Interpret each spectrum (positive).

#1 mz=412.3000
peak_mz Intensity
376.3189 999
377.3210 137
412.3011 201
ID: Unknown. Elutes at 459 s.

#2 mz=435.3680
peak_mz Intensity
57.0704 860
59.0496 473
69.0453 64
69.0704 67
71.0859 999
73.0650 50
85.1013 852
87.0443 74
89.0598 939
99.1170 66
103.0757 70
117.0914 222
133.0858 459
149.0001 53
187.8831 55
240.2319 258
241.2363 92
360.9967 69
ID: Ion C24H51O6+, likely [M+H]+ of C24H50O6; structure open. Class: Organooxygen compounds. Estimated probability 0.95. Elutes at 464 s.
Annotated peaks: 57.0704 = C4H9+ | 59.0496 = C3H7O+ | 69.0704 = C5H9+ | 71.0859 = C5H11+ | 73.0650 = C4H9O+ | 85.1013 = C6H13+ | 87.0443 = C4H7O2+ | 99.1170 = C7H15+ | 103.0757 = C5H11O2+ | 117.0914 = C6H13O2+

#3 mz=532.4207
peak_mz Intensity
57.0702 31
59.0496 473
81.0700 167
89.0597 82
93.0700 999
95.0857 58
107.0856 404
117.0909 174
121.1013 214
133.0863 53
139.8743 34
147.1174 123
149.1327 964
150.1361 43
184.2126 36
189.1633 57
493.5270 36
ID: Formula only (level 4): ion C29H58NO7+; adduct uncertain. Elutes at 468 s.
Annotated peaks: 59.0496 = C3H7O+ | 81.0700 = C6H9+ | 93.0700 = C7H9+ | 95.0857 = C7H11+ | 107.0856 = C8H11+ | 117.0909 = C6H13O2+ | 121.1013 = C9H13+ | 147.1174 = C11H15+ | 149.1327 = C11H17+ | 189.1633 = C14H21+

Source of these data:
Instrument: Q Exactive
Method: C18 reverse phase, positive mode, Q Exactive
Material: standard mix
Run type: standard
Project: CMI - SEED - Cecum Metabolomics
